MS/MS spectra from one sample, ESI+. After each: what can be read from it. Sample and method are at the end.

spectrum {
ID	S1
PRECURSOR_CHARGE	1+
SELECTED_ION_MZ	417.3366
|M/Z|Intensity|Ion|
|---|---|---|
|79.0549|7|C6H7+|
|80.0610|8||
|81.0692|17|C6H9+|
|91.0512|11||
|93.0663|7||
|95.0880|11||
|96.0870|7||
|107.0879|13||
|109.0989|19||
|119.0843|17|C9H11+|
|121.1000|13|C9H13+|
|123.1169|16|C9H15+|
|135.1120|7||
|137.0960|10|C9H13O+|
|138.1001|10||
|159.1074|9||
|161.1279|10||
|172.1212|10||
|175.1532|13||
|187.1467|10|C14H19+|
|199.1473|8|C15H19+|
|203.1793|9|C15H23+|
|215.1795|16|C16H23+|
|235.1758|9||
|237.1834|8|C15H25O2+|
|243.2135|8||
|255.2129|10||
|275.2336|8||
|301.2546|7||
|329.2395|10||
|373.2725|7|C24H37O3+ loss of C3H8|
|381.3073|8||
|397.3078|12||
|399.3251|100|C27H43O2+ loss of H2O|
|400.3292|23||
|401.3323|20||
}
Ion formula C27H45O3+; adduct and structure open. Class: Steroids and steroid derivatives. Elutes at 5.1 min.
Ranked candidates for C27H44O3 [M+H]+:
  30% Calcitriol, C=C1C(=CC=C2CCCC3(C)C2CCC3C(C)CCCC(C)(C)O)CC(O)CC1O
  22% 3-hydroxy-5-cholestenoic acid, CC(CCCC(C)C1CCC2C3CC=C4CC(O)CCC4(C)C3CCC12C)C(=O)O
  14% Secalciferol, C=C1CCC(O)CC1=CC=C1CCCC2(C)C1CCC2C(C)CCC(O)C(C)(C)O
  7% Tacalcitol, C=C1C(=CC=C2CCCC3(C)C2CCC3C(C)CCC(O)C(C)C)CC(O)CC1O
  27% other

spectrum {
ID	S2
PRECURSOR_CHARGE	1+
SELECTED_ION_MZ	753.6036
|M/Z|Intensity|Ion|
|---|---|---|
|81.0694|4|C6H9+|
|95.0853|6|C7H11+|
|107.0847|3||
|109.1004|4||
|121.1007|8|C9H13+|
|123.1159|3||
|133.0998|3||
|135.1158|13|C10H15+|
|137.1309|3||
|149.1315|14|C11H17+|
|151.1120|3||
|151.1471|3||
|163.1475|9|C12H19+|
|169.1211|3||
|175.1476|3||
|177.1631|6|C13H21+|
|181.1223|5|C11H17O2+|
|189.1626|4|C14H21+|
|191.1781|3||
|195.1365|10|C12H19O2+|
|203.1782|3||
|205.1935|3||
|209.1533|5|C13H21O2+|
|217.1948|3||
|223.1691|3||
|231.2106|2||
|235.1694|3||
|237.1841|3||
|245.2258|3||
|249.1843|7|C16H25O2+|
|263.2003|6|C17H27O2+|
|323.2727|8|C24H35+|
|341.2838|14|C24H37O+|
|342.2875|4||
|359.2943|100|C24H39O2+|
|360.2984|24||
}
Ion formula C48H81O6+; adduct and structure open. Class: Steroids and steroid derivatives. Elutes at 5.2 min.

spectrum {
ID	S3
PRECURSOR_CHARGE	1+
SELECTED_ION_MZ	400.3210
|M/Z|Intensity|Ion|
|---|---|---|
|81.0689|21|C6H9+|
|85.0650|13|C5H9O+|
|95.0854|24|C7H11+|
|97.1012|8|C7H13+|
|107.0848|23|C8H11+|
|109.0994|22||
|119.0853|6|C9H11+|
|121.1019|24||
|123.1177|14||
|133.1003|16|C10H13+|
|135.1149|25||
|136.1212|8||
|137.1347|6||
|147.1175|11||
|149.1323|19|C11H17+|
|157.1000|9|C12H13+|
|163.1112|8|C11H15O+|
|163.1436|11||
|175.1470|8|C13H19+|
|177.1646|14||
|181.1266|9||
|187.1482|10|C14H19+|
|189.1594|11||
|195.1359|22||
|217.1918|14||
|229.1919|6||
|245.2243|11|C18H29+|
|249.1823|13||
|263.1984|13|C17H27O2+|
|283.2604|11||
|323.2722|61|C24H35+ loss of C2H7NO2|
|324.2750|14||
|341.2830|34|C24H37O+ loss of C2H5NO|
|342.2862|8||
|359.2947|100|C24H39O2+ loss of C2H3N|
|360.3003|22||
}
Ion formula C26H42NO2+; adduct and structure open. Elutes at 5.2 min.

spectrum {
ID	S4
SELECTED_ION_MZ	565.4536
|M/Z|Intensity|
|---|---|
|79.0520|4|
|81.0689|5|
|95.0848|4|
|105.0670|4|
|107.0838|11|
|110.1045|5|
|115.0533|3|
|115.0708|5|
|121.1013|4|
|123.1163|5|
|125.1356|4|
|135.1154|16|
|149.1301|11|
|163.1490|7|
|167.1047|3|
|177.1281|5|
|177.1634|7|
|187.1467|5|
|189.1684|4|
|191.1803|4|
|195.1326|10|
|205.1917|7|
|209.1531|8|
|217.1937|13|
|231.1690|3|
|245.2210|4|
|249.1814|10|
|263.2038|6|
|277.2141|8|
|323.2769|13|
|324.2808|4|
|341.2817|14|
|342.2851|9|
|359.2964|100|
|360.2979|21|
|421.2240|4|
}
Unassigned. Elutes at 5.2 min.

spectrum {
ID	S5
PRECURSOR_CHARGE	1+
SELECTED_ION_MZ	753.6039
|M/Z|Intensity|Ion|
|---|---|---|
|81.0692|2||
|95.0847|2||
|109.1001|3||
|121.1005|3||
|135.1157|6|C10H15+|
|149.1318|8|C11H17+|
|163.1482|5|C12H19+|
|169.1223|3||
|177.1626|4||
|181.1232|3||
|191.1792|2||
|195.1370|5|C12H19O2+|
|203.1795|2||
|205.1940|2||
|209.1526|4|C13H21O2+|
|223.1671|3||
|235.1684|2||
|237.1848|3||
|245.2255|3||
|249.1845|4||
|263.2003|4||
|323.2733|5|C24H35+|
|341.2836|13|C24H37O+|
|342.2869|3||
|359.2943|100|C24H39O2+|
|360.2971|25||
|361.3000|3||
}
Ion formula C48H81O6+; adduct and structure open. Class: Steroids and steroid derivatives. Elutes at 5.2 min.

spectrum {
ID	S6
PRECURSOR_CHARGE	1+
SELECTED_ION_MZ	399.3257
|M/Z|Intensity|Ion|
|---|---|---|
|81.0698|5|C6H9+|
|95.0846|4|C7H11+|
|109.1008|6|C8H13+|
|119.0847|3|C9H11+|
|121.1006|5|C9H13+|
|123.1154|3||
|133.1012|4|C10H13+|
|135.1176|4||
|145.1001|3|C11H13+|
|147.1153|3||
|149.1305|4||
|159.1159|3|C12H15+|
|161.1337|3||
|163.1481|5|C12H19+|
|173.1322|3|C13H17+|
|175.1458|5||
|189.1625|4|C14H21+|
|195.1358|4||
|203.1796|5|C15H23+|
|209.1517|3||
|215.1809|5||
|223.1694|3|C14H23O2+|
|229.1959|4||
|237.1843|4|C15H25O2+|
|243.2097|14|C18H27+|
|249.1803|3||
|257.2278|4||
|263.2013|7||
|289.2153|4|C19H29O2+|
|303.2308|3|C20H31O2+ loss of C7H12|
|323.2724|6|C24H35+ loss of C3H8O2|
|341.2874|3||
|359.2952|12|C24H39O2+ loss of C3H4|
|360.2926|4||
|381.3133|4|C27H41O+ loss of H2O|
|399.3256|100|C27H43O2+ (precursor)|
}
Ion formula C27H43O2+; adduct and structure open. Elutes at 5.2 min.

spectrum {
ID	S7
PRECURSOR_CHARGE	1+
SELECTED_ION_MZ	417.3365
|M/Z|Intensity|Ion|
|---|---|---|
|96.0911|9||
|99.0444|14|C5H7O2+|
|105.0647|12||
|107.0851|15|C8H11+|
|121.1010|27|C9H13+|
|135.1143|8||
|136.1192|9||
|147.1150|9||
|151.0768|8||
|159.1162|28|C12H15+|
|161.1324|18|C12H17+|
|163.1502|17||
|169.1001|10|C13H13+|
|175.1253|25||
|183.1140|10||
|185.1348|10||
|201.1636|9|C15H21+|
|215.1781|22|C16H23+|
|225.0615|8||
|229.1957|17||
|237.1869|10||
|241.1979|9||
|257.2269|17|C19H29+|
|263.1950|13||
|263.2287|8||
|273.2202|14|C19H29O+|
|311.2693|9||
|328.2727|12||
|334.2906|8||
|379.3159|13||
|381.3189|11||
|397.2963|33||
|398.3112|11||
|399.3226|100|C27H43O2+ loss of H2O|
|400.3108|13||
|415.3056|12||
}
Ion formula C27H45O3+; adduct and structure open. Class: Steroids and steroid derivatives. Elutes at 5.3 min.
Ranked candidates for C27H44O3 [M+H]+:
  25% Calcitriol, C=C1C(=CC=C2CCCC3(C)C2CCC3C(C)CCCC(C)(C)O)CC(O)CC1O
  5% 3-hydroxy-5-cholestenoic acid, CC(CCCC(C)C1CCC2C3CC=C4CC(O)CCC4(C)C3CCC12C)C(=O)O
  3% 3alpha-hydroxy-5alpha-cholest-7-en-26-oic acid, CC(CCCC(C)C1CCC2C3=CCC4CC(O)CCC4(C)C3CCC21C)C(=O)O
  67% other

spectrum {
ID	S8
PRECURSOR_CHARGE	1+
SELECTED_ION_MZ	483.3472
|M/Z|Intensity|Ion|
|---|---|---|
|95.0833|8||
|109.0999|10|C8H13+|
|121.1006|12|C9H13+|
|131.0870|9||
|135.1164|11|C10H15+|
|143.0839|7||
|145.1009|19|C11H13+|
|149.1292|7||
|158.1075|8||
|159.1176|25||
|161.1319|8|C12H17+|
|163.1486|25||
|173.1319|48|C13H17+|
|174.1334|9||
|175.1475|7|C13H19+|
|177.1624|8|C13H21+|
|187.1476|75|C14H19+|
|188.1525|12||
|189.1666|7||
|191.1787|100|C14H23+|
|192.1840|18||
|203.1786|30|C15H23+|
|205.1939|18|C15H25+|
|215.1766|18||
|217.1952|9|C16H25+|
|219.1369|9|C14H19O2+|
|233.1539|64|C15H21O2+|
|245.1495|9||
|247.1681|97|C16H23O2+|
|248.1743|17||
|275.2000|25|C18H27O2+|
|377.3236|8||
|437.3411|34|C30H45O2+ loss of CH2O2|
|438.3458|8||
|465.3346|7|C31H45O3+ loss of H2O|
|483.3467|70|C31H47O4+ (precursor)|
}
Ion formula C31H47O4+; adduct and structure open. Class: Prenol lipids. Elutes at 5.3 min.

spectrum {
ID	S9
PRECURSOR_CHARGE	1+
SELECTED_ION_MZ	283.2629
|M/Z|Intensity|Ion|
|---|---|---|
|81.0711|11||
|83.0861|52|C6H11+|
|85.1001|52|C6H13+|
|95.0856|38|C7H11+|
|97.0630|27||
|97.1003|30|C7H13+|
|99.1162|9|C7H15+|
|109.1003|33|C8H13+|
|111.0802|31|C7H11O+|
|111.1157|19|C8H15+|
|115.0736|11||
|121.1002|32|C9H13+|
|123.1156|19|C9H15+|
|125.0971|16||
|125.1311|9|C9H17+|
|129.0918|14||
|135.1155|29|C10H15+|
|137.1309|12||
|139.1102|40||
|143.1029|10||
|149.1312|33|C11H17+|
|153.1255|29||
|157.1241|19||
|163.1473|46||
|167.1429|26|C11H19O+|
|177.1640|12||
|178.1653|10||
|181.1608|20||
|191.1800|23||
|195.1744|24|C13H23O+ loss of C5H12O|
|205.1911|10||
|209.1864|14||
|223.2042|13|C15H27O+ loss of C3H8O|
|247.2417|100|C18H31+ loss of 2 H2O|
|248.2445|21||
|265.2525|85|C18H33O+ loss of H2O|
}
Ion formula C18H35O2+; adduct and structure open. Elutes at 5.4 min.

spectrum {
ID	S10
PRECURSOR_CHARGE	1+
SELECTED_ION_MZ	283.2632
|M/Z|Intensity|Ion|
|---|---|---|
|81.0702|10|C6H9+|
|83.0853|16|C6H11+|
|85.1010|14|C6H13+|
|93.0696|5|C7H9+|
|95.0849|7|C7H11+|
|97.0646|10|C6H9O+|
|97.1005|12|C7H13+|
|109.1003|10|C8H13+|
|111.0804|8|C7H11O+|
|111.1161|6|C8H15+|
|121.1005|12|C9H13+|
|125.0956|11|C8H13O+|
|135.1166|10|C10H15+|
|139.1108|13|C9H15O+|
|149.1309|16||
|153.1266|10|C10H17O+|
|163.1470|26||
|167.1424|19|C11H19O+|
|171.1373|12|C10H19O2+|
|177.1629|21||
|181.1579|22|C12H21O+|
|185.1543|10||
|191.1792|17||
|195.1738|18|C13H23O+ loss of C5H12O|
|199.1682|8|C12H23O2+ loss of C6H12|
|205.1950|7|C15H25+ loss of C3H10O2|
|209.1879|14||
|213.1843|10|C13H25O2+ loss of C5H10|
|223.2060|7|C15H27O+ loss of C3H8O|
|223.2415|6|C16H31+ loss of C2H4O2|
|227.2014|9||
|247.2417|100|C18H31+ loss of 2 H2O|
|248.2442|19||
|265.2522|96|C18H33O+ loss of H2O|
|266.2549|19||
|283.2625|27|C18H35O2+ (precursor)|
}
Ion formula C18H35O2+; adduct and structure open. Elutes at 5.4 min.

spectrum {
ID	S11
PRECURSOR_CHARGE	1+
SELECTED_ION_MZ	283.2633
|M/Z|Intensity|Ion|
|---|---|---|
|81.0697|7|C6H9+|
|83.0853|12|C6H11+|
|85.1009|13|C6H13+|
|95.0856|12|C7H11+|
|97.1006|15|C7H13+|
|109.1006|6|C8H13+|
|111.0796|7|C7H11O+|
|111.1162|7|C8H15+|
|115.0738|5||
|121.1016|9|C9H13+|
|125.0960|10|C8H13O+|
|129.0898|5|C7H13O2+|
|135.1167|13|C10H15+|
|139.1118|10|C9H15O+|
|149.1321|15|C11H17+|
|153.1271|16|C10H17O+|
|157.1216|5|C9H17O2+|
|163.1467|17||
|167.1429|19|C11H19O+|
|171.1373|9|C10H19O2+|
|177.1635|16||
|181.1580|18|C12H21O+|
|185.1531|9|C11H21O2+ loss of C7H14|
|191.1796|17||
|195.1745|19|C13H23O+ loss of C5H12O|
|199.1677|9|C12H23O2+ loss of C6H12|
|205.1933|6|C15H25+ loss of C3H10O2|
|209.1893|14|C14H25O+ loss of C4H10O|
|213.1855|10||
|223.2052|6|C15H27O+ loss of C3H8O|
|227.2001|6|C14H27O2+ loss of C4H8|
|247.2420|88|C18H31+ loss of 2 H2O|
|248.2457|13||
|265.2521|100|C18H33O+ loss of H2O|
|266.2563|16||
|283.2636|26|C18H35O2+ (precursor)|
}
Ion formula C18H35O2+; adduct and structure open. Elutes at 5.4 min.

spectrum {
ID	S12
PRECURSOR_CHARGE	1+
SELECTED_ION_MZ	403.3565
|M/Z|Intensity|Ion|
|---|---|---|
|81.0683|17||
|83.0867|5||
|95.0864|13||
|107.0867|11||
|109.0983|14||
|119.0845|15|C9H11+|
|121.1011|4|C9H13+|
|123.1159|5|C9H15+|
|131.0855|4|C10H11+|
|135.1126|7||
|147.1151|10||
|149.1335|9||
|159.1199|15||
|161.1313|7|C12H17+|
|163.1464|8||
|172.1272|4||
|175.1475|7|C13H19+|
|176.1569|4||
|177.1617|10||
|187.1478|7|C14H19+|
|189.1620|8||
|190.1643|6||
|191.1764|6||
|201.1626|16|C15H21+|
|202.1676|4||
|209.0767|4||
|215.1773|15||
|229.1949|10|C17H25+|
|243.2086|8|C18H27+|
|250.2293|6||
|255.2048|4||
|257.2212|8||
|291.2700|5||
|367.3372|22||
|385.3456|100|C27H45O+ loss of H2O|
|386.3497|19||
}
Ion formula C27H47O2+; adduct and structure open. Class: Steroids and steroid derivatives. Elutes at 5.4 min.
Ranked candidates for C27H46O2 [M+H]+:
  26% cholest-5-ene-3beta,24-diol, CC(C)C(O)CCC(C)C1CCC2C3CC=C4CC(O)CCC4(C)C3CCC12C
  18% 22R-hydroxycholesterol (LMST01010086), CC(C)CCC(O)C(C)C1CCC2C3CC=C4CC(O)CCC4(C)C3CCC12C
  18% 26-hydroxycholesterol, CC(CO)CCCC(C)C1CCC2C3CC=C4CC(O)CCC4(C)C3CCC12C
  38% other

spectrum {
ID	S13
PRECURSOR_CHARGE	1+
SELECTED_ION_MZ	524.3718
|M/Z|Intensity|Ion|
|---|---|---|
|86.0947|24||
|96.0822|4||
|98.9824|6||
|104.1056|43||
|105.1067|5||
|106.1104|4||
|108.0880|5||
|124.9984|32|C2H6O4P+|
|133.0862|4||
|135.0307|6||
|163.0241|4||
|166.0624|8|C5H13NO3P+|
|174.0906|3|C11H12NO+|
|184.0493|4||
|184.0734|86|C5H15NO4P+|
|185.0769|4||
|211.0444|4||
|220.1794|3||
|222.0595|5||
|235.2062|4||
|240.0952|4||
|243.2034|3||
|258.1080|5|C8H21NO6P+|
|279.2042|4||
|281.1809|4||
|305.0655|3||
|337.1487|5||
|341.9400|4||
|370.2734|4||
|453.2316|3||
|454.6733|3||
|457.3339|3||
|478.0176|4||
|506.3531|3||
|521.3989|4||
|524.3722|100|C26H55NO7P+ (precursor)|
}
[M+H]+ of LPC 18:0, C26H54NO7P (rule-based lipid annotation). Elutes at 5.5 min.

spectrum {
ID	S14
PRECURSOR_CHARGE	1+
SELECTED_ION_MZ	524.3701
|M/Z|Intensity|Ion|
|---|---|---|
|86.1007|8||
|87.0558|7||
|98.9860|8||
|104.0325|5||
|104.1040|33||
|124.9983|27||
|151.0729|6||
|165.0941|4||
|165.1288|5||
|166.0611|5||
|171.7957|6||
|173.1372|8||
|184.0721|87|C5H15NO4P+|
|185.0806|8|C9H13O4+|
|223.0980|5||
|241.1627|7||
|261.2203|5|C18H29O+|
|264.2208|4||
|271.0171|5||
|342.3098|9||
|343.4031|4||
|350.1663|4||
|411.3331|5||
|411.9402|3||
|431.3228|3||
|434.3099|4||
|446.3166|4||
|451.4908|5||
|463.2584|5||
|485.3951|3||
|489.7219|7||
|506.2881|5||
|506.3766|5||
|507.3612|6||
|522.2461|4||
|524.3676|100|C26H55NO7P+ (precursor)|
}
Ion formula C26H55NO7P+; adduct and structure open. Class: Glycerophospholipids. Elutes at 5.5 min.

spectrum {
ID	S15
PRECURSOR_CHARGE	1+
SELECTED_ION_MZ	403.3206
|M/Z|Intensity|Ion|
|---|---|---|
|91.0553|3||
|101.0588|3||
|107.0851|2||
|109.1010|3||
|133.0981|3||
|135.1159|5|C10H15+|
|147.1144|4||
|149.1314|3||
|157.1010|4||
|161.1316|6|C12H17+|
|175.1461|5||
|177.1492|2||
|187.1478|2||
|195.1356|3||
|201.1641|6|C15H21+|
|203.1780|4|C15H23+|
|209.1504|3||
|215.1761|10||
|223.1609|2||
|227.1823|3||
|229.1956|9|C17H25+|
|243.2108|4|C18H27+|
|249.1820|7||
|257.2275|3||
|263.1948|2||
|277.2165|3||
|291.2264|2||
|297.2624|4||
|303.2333|4||
|321.2574|5|C24H33+ loss of C2H10O3|
|339.2687|10|C24H35O+ loss of C2H8O2|
|340.2771|2||
|341.2746|3||
|385.3099|100|C26H41O2+ loss of H2O|
|386.3110|26||
|387.3176|4||
}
Ion formula C26H43O3+; adduct and structure open. Class: Steroids and steroid derivatives. Elutes at 5.5 min.

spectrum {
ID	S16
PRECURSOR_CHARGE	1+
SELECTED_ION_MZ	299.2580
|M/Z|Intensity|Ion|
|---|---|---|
|79.0528|12||
|81.0700|31|C6H9+|
|83.0842|9||
|95.0855|24|C7H11+|
|97.0685|8||
|97.1000|38|C7H13+|
|105.0697|7|C8H9+|
|107.0839|19||
|109.1006|27|C8H13+|
|111.1172|21|C8H15+|
|112.1192|7||
|121.0986|12||
|123.1168|18|C9H15+|
|125.1316|10|C9H17+|
|141.1272|86|C9H17O+|
|142.1263|14||
|151.1125|12||
|157.1202|7||
|169.1195|9||
|179.1450|16||
|179.1744|9||
|181.1581|23|C12H21O+|
|182.1605|7||
|189.1655|7||
|193.1607|12||
|235.2402|10|C17H31+ loss of CH2O2 + H2O|
|236.2457|9||
|245.2263|46|C18H29+ loss of 3 H2O|
|246.2325|9||
|253.2517|81|C17H33O+ loss of CH2O2|
|254.2543|25||
|263.2372|45|C18H31O+ loss of 2 H2O|
|264.2372|9||
|281.2476|36|C18H33O2+ loss of H2O|
|282.2511|13||
|299.2582|100|C18H35O3+ (precursor)|
}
Ion formula C18H35O3+; adduct and structure open. Elutes at 5.6 min.

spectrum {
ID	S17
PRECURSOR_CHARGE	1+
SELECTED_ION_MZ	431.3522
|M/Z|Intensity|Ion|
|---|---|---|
|85.1007|2||
|95.0849|3||
|123.1168|2||
|135.0832|2||
|151.0743|72|C9H11O2+|
|152.0781|4||
|165.0931|5||
|177.0909|8|C11H13O2+|
|191.1062|8|C12H15O2+|
|193.1186|2||
|203.1058|6|C13H15O2+|
|205.1225|9|C13H17O2+|
|206.1217|2||
|217.1213|8|C14H17O2+|
|221.1161|19|C13H17O3+|
|222.1227|3||
|231.1366|5|C15H19O2+|
|293.2854|4||
|413.3407|13|C28H45O2+ loss of H2O|
|414.3475|4||
|431.3525|100||
}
Ion formula C28H47O3+; adduct and structure open. Elutes at 5.8 min.

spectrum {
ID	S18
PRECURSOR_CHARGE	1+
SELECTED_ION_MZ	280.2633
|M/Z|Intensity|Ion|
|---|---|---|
|81.0705|17|C6H9+|
|83.0858|14|C6H11+|
|86.0587|8||
|95.0862|34|C7H11+|
|97.0994|10||
|100.0757|9|C5H10NO+|
|107.0848|8|C8H11+|
|109.1034|8||
|111.1150|12||
|114.0935|9||
|119.0840|11||
|123.1177|15||
|126.0899|7||
|133.1006|10|C10H13+|
|135.1181|7||
|137.1351|8||
|147.1154|8|C11H15+|
|149.1355|12||
|151.1466|15|C11H19+|
|156.1384|7|C9H18NO+|
|163.1542|10||
|165.1620|16||
|168.1376|9|C10H18NO+|
|170.1540|9|C10H20NO+|
|175.1486|13||
|179.1768|9||
|184.1719|10||
|193.1568|8||
|207.1767|8||
|212.2022|9||
|219.2130|11||
|221.2229|7||
|245.2264|61|C18H29+ loss of H2O + NH3|
|263.2368|100|C18H31O+ loss of NH3|
|264.2422|13||
|280.2642|78|C18H34NO+ (precursor)|
}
Ion formula C18H34NO+; adduct and structure open. Elutes at 5.8 min.
